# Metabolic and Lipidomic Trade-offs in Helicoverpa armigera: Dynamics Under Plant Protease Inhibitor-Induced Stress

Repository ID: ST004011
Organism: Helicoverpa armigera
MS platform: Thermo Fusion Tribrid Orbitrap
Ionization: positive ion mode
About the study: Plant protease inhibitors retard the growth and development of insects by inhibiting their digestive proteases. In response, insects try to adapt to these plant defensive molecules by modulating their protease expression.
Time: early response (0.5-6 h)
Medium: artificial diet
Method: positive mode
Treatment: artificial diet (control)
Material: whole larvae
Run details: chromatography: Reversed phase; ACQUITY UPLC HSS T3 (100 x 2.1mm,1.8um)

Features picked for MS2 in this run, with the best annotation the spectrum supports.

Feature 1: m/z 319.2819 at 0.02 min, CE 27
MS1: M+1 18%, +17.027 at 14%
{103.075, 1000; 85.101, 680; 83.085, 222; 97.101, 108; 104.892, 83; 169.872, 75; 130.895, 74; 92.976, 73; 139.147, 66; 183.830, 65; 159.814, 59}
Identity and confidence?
Ion C18H39O4+, likely [M+H]+ of C18H38O4; structure open.
Structure candidates for C18H38O4 [M+H]+, most likely first: 1-[2-[2-(2-methoxyethoxy)ethoxy]ethoxy]undecane, CCCCCCCCCCCOCCOCCOCCOC 0.11; something else 0.89
Annotated peaks: 83.085: C6H11+; 85.101: C6H13+; 97.101: C7H13+; 103.075: C5H11O2+; 139.147: C10H19+

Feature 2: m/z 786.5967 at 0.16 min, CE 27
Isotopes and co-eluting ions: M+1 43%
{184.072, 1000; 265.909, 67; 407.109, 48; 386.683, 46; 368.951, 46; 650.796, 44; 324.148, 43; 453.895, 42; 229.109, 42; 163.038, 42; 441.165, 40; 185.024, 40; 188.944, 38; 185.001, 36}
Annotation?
Level 3: PC 36:2 | C44H84NO8P | [M+H]+.
Annotated peaks: 163.038: C9H7O3+; 184.072: C5H15NO4P+

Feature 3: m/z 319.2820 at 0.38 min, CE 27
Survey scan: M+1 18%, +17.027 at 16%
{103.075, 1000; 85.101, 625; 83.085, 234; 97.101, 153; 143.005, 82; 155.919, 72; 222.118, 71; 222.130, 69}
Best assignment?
Ion C18H39O4+, likely [M+H]+ of C18H38O4; structure open. Likely class: Organooxygen compounds.
Structure candidates for C18H38O4 [M+H]+, most likely first: 1-[2-[2-(2-methoxyethoxy)ethoxy]ethoxy]undecane, CCCCCCCCCCCOCCOCCOCCOC 0.11; something else 0.89
Annotated peaks: 83.085: C6H11+; 85.101: C6H13+; 97.101: C7H13+; 103.075: C5H11O2+

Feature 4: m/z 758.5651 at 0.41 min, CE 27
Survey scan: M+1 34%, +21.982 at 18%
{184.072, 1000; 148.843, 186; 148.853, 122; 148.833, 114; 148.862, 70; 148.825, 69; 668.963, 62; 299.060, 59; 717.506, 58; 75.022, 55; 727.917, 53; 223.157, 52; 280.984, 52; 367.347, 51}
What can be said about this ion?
Fragments are those of a phosphatidylcholine. Mass fits PC 34:2, C42H80NO8P, as [M+H]+.
Annotated peaks: 184.072: C5H15NO4P+

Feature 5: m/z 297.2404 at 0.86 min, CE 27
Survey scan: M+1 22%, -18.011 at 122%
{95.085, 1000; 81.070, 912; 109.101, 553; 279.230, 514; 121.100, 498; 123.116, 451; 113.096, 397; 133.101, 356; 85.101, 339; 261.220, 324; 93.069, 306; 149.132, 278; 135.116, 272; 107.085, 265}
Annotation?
Composition C18H33O3+; not identified further.
Annotated peaks: 81.070: C6H9+; 85.101: C6H13+; 93.069: C7H9+; 95.085: C7H11+; 107.085: C8H11+; 109.101: C8H13+; 113.096: C7H13O+; 121.100: C9H13+; 123.116: C9H15+; 133.101: C10H13+; 135.116: C10H15+; 149.132: C11H17+; 261.220: C18H29O+ loss of 2 H2O; 279.230: C18H31O2+ loss of H2O

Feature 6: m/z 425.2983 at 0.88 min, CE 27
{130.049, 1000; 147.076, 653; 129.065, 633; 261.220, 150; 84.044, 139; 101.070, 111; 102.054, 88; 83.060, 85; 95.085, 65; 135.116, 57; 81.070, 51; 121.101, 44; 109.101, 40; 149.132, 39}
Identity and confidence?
Ion C23H41N2O5+, likely [M+H]+ of C23H40N2O5; structure open. Likely class: Carboxylic acids and derivatives.
Annotated peaks: 81.070: C6H9+; 83.060: C4H7N2+; 84.044: C4H6NO+; 95.085: C7H11+; 101.070: C4H9N2O+; 102.054: C4H8NO2+; 121.101: C9H13+; 129.065: C5H9N2O2+; 130.049: C5H8NO3+; 135.116: C10H15+; 147.076: C5H11N2O3+; 261.220: C18H29O+

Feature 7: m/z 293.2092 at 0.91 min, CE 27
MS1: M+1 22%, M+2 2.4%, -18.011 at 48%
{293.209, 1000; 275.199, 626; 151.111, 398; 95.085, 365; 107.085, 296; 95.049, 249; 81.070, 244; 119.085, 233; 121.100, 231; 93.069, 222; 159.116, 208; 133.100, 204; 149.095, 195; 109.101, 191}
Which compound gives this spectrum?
Composition C18H29O3+; not identified further. Likely class: Fatty Acyls.
Annotated peaks: 81.070: C6H9+; 93.069: C7H9+; 95.049: C6H7O+; 95.085: C7H11+; 107.085: C8H11+; 109.101: C8H13+; 119.085: C9H11+; 121.100: C9H13+; 133.100: C10H13+; 149.095: C10H13O+; 151.111: C10H15O+; 159.116: C12H15+; 275.199: C18H27O2+ loss of H2O; 293.209: precursor

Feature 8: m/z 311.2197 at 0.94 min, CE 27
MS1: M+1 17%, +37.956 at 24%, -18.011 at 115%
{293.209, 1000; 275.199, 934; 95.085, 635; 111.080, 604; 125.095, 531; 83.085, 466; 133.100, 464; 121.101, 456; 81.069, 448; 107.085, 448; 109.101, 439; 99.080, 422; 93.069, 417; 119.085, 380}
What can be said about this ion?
Composition C18H31O4+; not identified further. Likely class: Fatty Acyls.
Annotated peaks: 81.069: C6H9+; 83.085: C6H11+; 93.069: C7H9+; 95.085: C7H11+; 99.080: C6H11O+; 107.085: C8H11+; 109.101: C8H13+; 111.080: C7H11O+; 119.085: C9H11+; 121.101: C9H13+; 125.095: C8H13O+; 133.100: C10H13+; 275.199: C18H27O2+ loss of 2 H2O; 293.209: C18H29O3+ loss of H2O

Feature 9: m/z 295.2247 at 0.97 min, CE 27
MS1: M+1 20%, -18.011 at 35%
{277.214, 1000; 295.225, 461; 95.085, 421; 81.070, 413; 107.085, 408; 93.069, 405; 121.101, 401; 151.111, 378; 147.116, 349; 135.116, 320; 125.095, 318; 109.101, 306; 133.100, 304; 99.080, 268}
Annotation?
Composition C18H31O3+; not identified further.
Annotated peaks: 81.070: C6H9+; 93.069: C7H9+; 95.085: C7H11+; 99.080: C6H11O+; 107.085: C8H11+; 109.101: C8H13+; 121.101: C9H13+; 125.095: C8H13O+; 133.100: C10H13+; 135.116: C10H15+; 147.116: C11H15+; 151.111: C10H15O+; 277.214: C18H29O2+ loss of H2O; 295.225: precursor

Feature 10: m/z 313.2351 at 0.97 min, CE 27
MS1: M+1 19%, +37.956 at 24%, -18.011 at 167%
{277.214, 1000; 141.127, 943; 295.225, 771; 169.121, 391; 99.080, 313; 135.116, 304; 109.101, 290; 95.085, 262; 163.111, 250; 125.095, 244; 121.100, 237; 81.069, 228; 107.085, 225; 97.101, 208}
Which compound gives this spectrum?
Composition C18H33O4+; not identified further.
Annotated peaks: 81.069: C6H9+; 95.085: C7H11+; 97.101: C7H13+; 99.080: C6H11O+; 107.085: C8H11+; 109.101: C8H13+; 121.100: C9H13+; 125.095: C8H13O+; 135.116: C10H15+; 141.127: C9H17O+; 163.111: C11H15O+; 169.121: C10H17O2+; 277.214: C18H29O2+ loss of 2 H2O; 295.225: C18H31O3+ loss of H2O

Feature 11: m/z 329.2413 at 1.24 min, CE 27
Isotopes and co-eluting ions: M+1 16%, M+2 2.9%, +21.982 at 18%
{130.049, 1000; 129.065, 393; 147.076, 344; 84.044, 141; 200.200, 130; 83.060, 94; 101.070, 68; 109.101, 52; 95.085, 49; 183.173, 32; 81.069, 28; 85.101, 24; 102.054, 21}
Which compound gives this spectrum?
[M+H]+ of C17H32N2O4; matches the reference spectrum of CCCCCCCCCCCC(=O)NC(CCC(N)=O)C(=O)O. The spectrum does not place double bonds or branches.
Annotated peaks: 81.069: C6H9+; 83.060: C4H7N2+; 84.044: C4H6NO+; 85.101: C6H13+; 95.085: C7H11+; 101.070: C4H9N2O+; 102.054: C4H8NO2+; 109.101: C8H13+; 129.065: C5H9N2O2+; 130.049: C5H8NO3+; 147.076: C5H11N2O3+; 183.173: C12H23O+; 200.200: C12H26NO+

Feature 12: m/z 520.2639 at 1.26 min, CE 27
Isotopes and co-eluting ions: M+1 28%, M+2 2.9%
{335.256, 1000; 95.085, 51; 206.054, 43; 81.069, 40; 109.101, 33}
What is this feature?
Composition C24H43NO9P+; not identified further. Likely class: Glycerophospholipids.
Annotated peaks: 95.085: C7H11+; 335.256: C21H35O3+

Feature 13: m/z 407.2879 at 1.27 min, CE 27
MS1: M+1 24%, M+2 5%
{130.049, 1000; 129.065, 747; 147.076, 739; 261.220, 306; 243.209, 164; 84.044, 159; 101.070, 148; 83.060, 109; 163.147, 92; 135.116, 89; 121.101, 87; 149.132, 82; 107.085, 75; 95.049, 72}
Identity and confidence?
Level 3: C23H38N2O4 | [M+H]+ | FA 18:3 amide of glutamine or isomer.
Annotated peaks: 83.060: C4H7N2+; 84.044: C4H6NO+; 101.070: C4H9N2O+; 107.085: C8H11+; 121.101: C9H13+; 129.065: C5H9N2O2+; 130.049: C5H8NO3+; 135.116: C10H15+; 147.076: C5H11N2O3+; 149.132: C11H17+; 163.147: C12H19+; 243.209: C18H27+; 261.220: C18H29O+

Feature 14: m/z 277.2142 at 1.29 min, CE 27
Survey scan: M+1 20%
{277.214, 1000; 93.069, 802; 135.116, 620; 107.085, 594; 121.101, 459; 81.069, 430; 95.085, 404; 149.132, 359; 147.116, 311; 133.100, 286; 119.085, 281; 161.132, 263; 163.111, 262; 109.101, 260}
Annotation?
Composition C18H29O2+; not identified further.
Annotated peaks: 81.069: C6H9+; 93.069: C7H9+; 95.085: C7H11+; 107.085: C8H11+; 109.101: C8H13+; 119.085: C9H11+; 121.101: C9H13+; 133.100: C10H13+; 135.116: C10H15+; 147.116: C11H15+; 149.132: C11H17+; 161.132: C12H17+; 163.111: C11H15O+; 277.214: precursor

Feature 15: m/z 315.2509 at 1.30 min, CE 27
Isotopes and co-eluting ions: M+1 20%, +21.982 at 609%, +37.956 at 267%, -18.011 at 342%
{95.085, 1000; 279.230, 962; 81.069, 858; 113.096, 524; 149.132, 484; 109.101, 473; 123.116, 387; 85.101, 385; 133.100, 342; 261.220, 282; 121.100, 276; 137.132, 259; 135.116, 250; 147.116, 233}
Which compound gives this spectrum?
Ion C18H35O4+, likely [M+H]+ of C18H34O4; structure open.
Structure candidates for C18H34O4 [M+H]+, most likely first: 18-hydroxy-(9,10)-epoxy-octadecanoate, O=C(O)CCCCCCCC1OC1CCCCCCCCO 0.10; something else 0.90
Annotated peaks: 81.069: C6H9+; 85.101: C6H13+; 95.085: C7H11+; 109.101: C8H13+; 113.096: C7H13O+; 121.100: C9H13+; 123.116: C9H15+; 133.100: C10H13+; 135.116: C10H15+; 137.132: C10H17+; 147.116: C11H15+; 149.132: C11H17+; 261.220: C18H29O+ loss of 3 H2O; 279.230: C18H31O2+ loss of 2 H2O

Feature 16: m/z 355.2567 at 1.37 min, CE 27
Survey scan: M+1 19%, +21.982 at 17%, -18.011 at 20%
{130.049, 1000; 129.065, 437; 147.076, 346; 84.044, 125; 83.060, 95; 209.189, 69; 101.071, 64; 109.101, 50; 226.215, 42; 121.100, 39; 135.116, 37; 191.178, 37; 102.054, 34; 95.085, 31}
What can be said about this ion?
Ion C19H35N2O4+, likely [M+H]+ of C19H34N2O4; structure open. Likely class: Carboxylic acids and derivatives.
Annotated peaks: 83.060: C4H7N2+; 84.044: C4H6NO+; 101.071: C4H9N2O+; 109.101: C8H13+; 129.065: C5H9N2O2+; 130.049: C5H8NO3+; 147.076: C5H11N2O3+; 209.189: C14H25O+; 226.215: C14H28NO+

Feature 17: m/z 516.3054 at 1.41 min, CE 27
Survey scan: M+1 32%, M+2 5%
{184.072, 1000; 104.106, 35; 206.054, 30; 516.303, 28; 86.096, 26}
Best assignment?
Lipid LPC 18:4 (C26H46NO7P, [M+H]+); chains and positions are not fixed.
Annotated peaks: 184.072: C5H15NO4P+; 516.303: precursor

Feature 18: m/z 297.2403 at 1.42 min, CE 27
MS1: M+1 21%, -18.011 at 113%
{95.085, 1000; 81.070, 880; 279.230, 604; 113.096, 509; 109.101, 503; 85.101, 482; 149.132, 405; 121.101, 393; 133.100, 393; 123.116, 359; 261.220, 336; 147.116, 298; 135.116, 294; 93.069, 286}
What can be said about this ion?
Composition C18H33O3+; not identified further.
Annotated peaks: 81.070: C6H9+; 85.101: C6H13+; 93.069: C7H9+; 95.085: C7H11+; 109.101: C8H13+; 113.096: C7H13O+; 121.101: C9H13+; 123.116: C9H15+; 133.100: C10H13+; 135.116: C10H15+; 147.116: C11H15+; 149.132: C11H17+; 261.220: C18H29O+ loss of 2 H2O; 279.230: C18H31O2+ loss of H2O

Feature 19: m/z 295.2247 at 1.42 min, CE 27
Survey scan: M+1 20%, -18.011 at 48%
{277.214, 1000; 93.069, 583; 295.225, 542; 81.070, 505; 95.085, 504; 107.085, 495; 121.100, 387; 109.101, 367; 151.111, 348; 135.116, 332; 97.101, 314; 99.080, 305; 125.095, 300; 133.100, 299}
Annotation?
Best ion formula, uncertain: C18H31O3+.
Annotated peaks: 81.070: C6H9+; 93.069: C7H9+; 95.085: C7H11+; 97.101: C7H13+; 99.080: C6H11O+; 107.085: C8H11+; 109.101: C8H13+; 121.100: C9H13+; 125.095: C8H13O+; 133.100: C10H13+; 135.116: C10H15+; 151.111: C10H15O+; 277.214: C18H29O2+ loss of H2O; 295.225: precursor

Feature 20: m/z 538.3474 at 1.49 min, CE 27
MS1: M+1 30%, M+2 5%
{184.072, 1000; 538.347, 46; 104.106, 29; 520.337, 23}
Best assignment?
Ion C26H53NO8P+, likely [M+H]+ of C26H52NO8P; structure open.
Annotated peaks: 184.072: C5H15NO4P+; 538.347: precursor

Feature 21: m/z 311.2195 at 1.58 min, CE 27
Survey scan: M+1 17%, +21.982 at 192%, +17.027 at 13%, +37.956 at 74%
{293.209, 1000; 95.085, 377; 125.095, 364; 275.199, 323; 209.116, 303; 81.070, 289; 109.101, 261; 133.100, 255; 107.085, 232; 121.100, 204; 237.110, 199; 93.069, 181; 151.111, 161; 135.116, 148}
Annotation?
Precursor ion composition C18H31O4+; no structure assigned.
Annotated peaks: 81.070: C6H9+; 93.069: C7H9+; 95.085: C7H11+; 107.085: C8H11+; 109.101: C8H13+; 121.100: C9H13+; 125.095: C8H13O+; 133.100: C10H13+; 135.116: C10H15+; 151.111: C10H15O+; 209.116: C12H17O3+; 275.199: C18H27O2+ loss of 2 H2O; 293.209: C18H29O3+ loss of H2O

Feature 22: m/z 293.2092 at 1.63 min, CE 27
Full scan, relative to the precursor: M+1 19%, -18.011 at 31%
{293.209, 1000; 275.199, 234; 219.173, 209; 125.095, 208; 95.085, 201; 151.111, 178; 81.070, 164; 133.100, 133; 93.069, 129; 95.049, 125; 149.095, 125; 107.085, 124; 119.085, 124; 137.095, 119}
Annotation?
Composition C18H29O3+; not identified further. Likely class: Fatty Acyls.
Annotated peaks: 81.070: C6H9+; 93.069: C7H9+; 95.049: C6H7O+; 95.085: C7H11+; 107.085: C8H11+; 119.085: C9H11+; 125.095: C8H13O+; 133.100: C10H13+; 137.095: C9H13O+; 149.095: C10H13O+; 151.111: C10H15O+; 219.173: C15H23O+ loss of C3H6O2; 275.199: C18H27O2+ loss of H2O; 293.209: precursor

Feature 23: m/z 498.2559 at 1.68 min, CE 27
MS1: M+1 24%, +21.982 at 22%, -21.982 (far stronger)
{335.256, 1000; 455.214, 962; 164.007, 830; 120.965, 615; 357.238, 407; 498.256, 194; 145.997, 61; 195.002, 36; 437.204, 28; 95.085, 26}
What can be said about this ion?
Ion C23H42NNaO7P+, likely [M+Na]+ of C23H42NO7P; structure open. Likely class: Glycerophospholipids.
Annotated peaks: 145.997: C2H6NNaO3P+; 164.007: C2H8NNaO4P+; 357.238: C21H34NaO3+; 455.214: C21H37NaO7P+ loss of C2H5N; 498.256: precursor

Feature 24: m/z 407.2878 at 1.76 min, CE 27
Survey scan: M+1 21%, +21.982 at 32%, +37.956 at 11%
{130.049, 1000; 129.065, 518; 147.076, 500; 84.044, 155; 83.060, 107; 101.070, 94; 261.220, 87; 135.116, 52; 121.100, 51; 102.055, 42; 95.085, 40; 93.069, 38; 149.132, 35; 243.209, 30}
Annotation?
C23H38N2O4, seen as [M+H]+: FA 18:3 amide of glutamine. Compound class: N-acyl amide.
Annotated peaks: 83.060: C4H7N2+; 84.044: C4H6NO+; 93.069: C7H9+; 95.085: C7H11+; 101.070: C4H9N2O+; 102.055: C4H8NO2+; 121.100: C9H13+; 129.065: C5H9N2O2+; 130.049: C5H8NO3+; 135.116: C10H15+; 147.076: C5H11N2O3+; 149.132: C11H17+; 243.209: C18H27+; 261.220: C18H29O+

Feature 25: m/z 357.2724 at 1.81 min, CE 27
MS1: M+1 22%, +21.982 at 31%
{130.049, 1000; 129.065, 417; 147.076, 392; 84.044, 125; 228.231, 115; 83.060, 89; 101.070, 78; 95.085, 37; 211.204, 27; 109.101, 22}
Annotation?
Gln-C14:0, C19H36N2O4, [M+H]+, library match (level 2). SMILES CCCCCCCCCCCCCC(=O)NC(CCC(N)=O)C(=O)O Branching and double-bond position are not determined by this spectrum.
Annotated peaks: 83.060: C4H7N2+; 84.044: C4H6NO+; 95.085: C7H11+; 101.070: C4H9N2O+; 109.101: C8H13+; 129.065: C5H9N2O2+; 130.049: C5H8NO3+; 147.076: C5H11N2O3+; 211.204: C14H27O+; 228.231: C14H30NO+

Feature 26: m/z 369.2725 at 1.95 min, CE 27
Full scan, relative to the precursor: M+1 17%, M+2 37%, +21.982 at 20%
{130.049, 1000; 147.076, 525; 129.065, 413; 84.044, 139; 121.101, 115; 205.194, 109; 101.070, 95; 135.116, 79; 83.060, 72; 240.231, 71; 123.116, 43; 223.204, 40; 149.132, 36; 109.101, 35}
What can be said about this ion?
Ion C20H37N2O4+, likely [M+H]+ of C20H36N2O4; structure open.
Annotated peaks: 83.060: C4H7N2+; 84.044: C4H6NO+; 101.070: C4H9N2O+; 121.101: C9H13+; 123.116: C9H15+; 129.065: C5H9N2O2+; 130.049: C5H8NO3+; 135.116: C10H15+; 147.076: C5H11N2O3+; 205.194: C15H25+; 240.231: C15H30NO+

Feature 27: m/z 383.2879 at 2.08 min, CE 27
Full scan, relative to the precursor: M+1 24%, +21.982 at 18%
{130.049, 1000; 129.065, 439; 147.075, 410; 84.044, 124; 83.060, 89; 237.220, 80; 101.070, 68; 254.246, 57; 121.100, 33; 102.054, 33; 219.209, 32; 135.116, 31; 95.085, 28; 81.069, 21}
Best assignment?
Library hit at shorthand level: FA 16:1 amide of glutamine | C21H38N2O4 | [M+H]+. Belongs to N-acyl amide.
Annotated peaks: 81.069: C6H9+; 83.060: C4H7N2+; 84.044: C4H6NO+; 95.085: C7H11+; 101.070: C4H9N2O+; 102.054: C4H8NO2+; 121.100: C9H13+; 129.065: C5H9N2O2+; 130.049: C5H8NO3+; 135.116: C10H15+; 147.075: C5H11N2O3+; 219.209: C16H27+; 237.220: C16H29O+; 254.246: C16H32NO+

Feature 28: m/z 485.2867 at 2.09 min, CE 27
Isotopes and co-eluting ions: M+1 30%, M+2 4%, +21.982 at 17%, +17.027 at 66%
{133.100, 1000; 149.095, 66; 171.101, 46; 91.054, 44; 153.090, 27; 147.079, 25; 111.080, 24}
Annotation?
C29H40O6, [M+H]+: CCCc1ccc(C2OC(C(O)CO)C3OC(c4ccc(CCC)cc4)OC(CCC)C3O2)cc1 or an isomer (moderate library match).
Annotated peaks: 91.054: C7H7+; 111.080: C7H11O+; 133.100: C10H13+; 147.079: C10H11O+; 149.095: C10H13O+; 153.090: C9H13O2+

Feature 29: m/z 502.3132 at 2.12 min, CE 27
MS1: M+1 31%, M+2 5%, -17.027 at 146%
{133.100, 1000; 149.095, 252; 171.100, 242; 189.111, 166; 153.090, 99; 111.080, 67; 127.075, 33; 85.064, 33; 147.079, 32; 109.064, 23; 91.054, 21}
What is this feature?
Level 3: C29H40O6 | [M+NH4]+ | CCCc1ccc(C2OC(C(O)CO)C3OC(c4ccc(CCC)cc4)OC(CCC)C3O2)cc1 or isomer.
Annotated peaks: 85.064: C5H9O+; 91.054: C7H7+; 109.064: C7H9O+; 133.100: C10H13+; 147.079: C10H11O+; 149.095: C10H13O+; 153.090: C9H13O2+; 171.100: C9H15O3+; 189.111: C9H17O4+

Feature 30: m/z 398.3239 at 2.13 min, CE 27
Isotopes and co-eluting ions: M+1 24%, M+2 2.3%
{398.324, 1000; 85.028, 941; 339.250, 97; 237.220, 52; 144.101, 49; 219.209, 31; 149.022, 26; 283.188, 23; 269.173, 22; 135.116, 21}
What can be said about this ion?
Ion C23H44NO4+, likely [M]+ of C23H44NO4; structure open. Likely class: Fatty Acyls.
Annotated peaks: 85.028: C4H5O2+; 144.101: C7H14NO2+; 237.220: C16H29O+; 339.250: C20H35O4+ loss of C3H9N; 398.324: precursor

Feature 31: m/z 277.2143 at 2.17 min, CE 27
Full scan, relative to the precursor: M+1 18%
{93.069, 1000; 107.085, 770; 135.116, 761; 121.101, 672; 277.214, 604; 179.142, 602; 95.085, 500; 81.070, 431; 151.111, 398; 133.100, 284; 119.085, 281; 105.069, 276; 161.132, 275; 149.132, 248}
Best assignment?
Composition C18H29O2+; not identified further.
Annotated peaks: 81.070: C6H9+; 93.069: C7H9+; 95.085: C7H11+; 105.069: C8H9+; 107.085: C8H11+; 119.085: C9H11+; 121.101: C9H13+; 133.100: C10H13+; 135.116: C10H15+; 149.132: C11H17+; 151.111: C10H15O+; 161.132: C12H17+; 179.142: C12H19O+ loss of C6H10O; 277.214: precursor

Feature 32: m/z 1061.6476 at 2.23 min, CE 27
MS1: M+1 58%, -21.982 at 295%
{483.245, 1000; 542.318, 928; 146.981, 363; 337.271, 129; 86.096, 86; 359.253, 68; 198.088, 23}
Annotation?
Composition C52H100N2NaO14P2+; not identified further. Likely class: Glycerophospholipids.
Annotated peaks: 86.096: C5H12N+; 146.981: C2H5NaO4P+

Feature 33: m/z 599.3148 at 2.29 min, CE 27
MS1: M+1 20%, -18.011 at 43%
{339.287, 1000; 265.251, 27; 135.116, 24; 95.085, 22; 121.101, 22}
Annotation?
Ion C27H52O12P+, likely [M+H]+ of C27H51O12P; structure open. Likely class: Glycerophospholipids.
Annotated peaks: 339.287: C21H39O3+
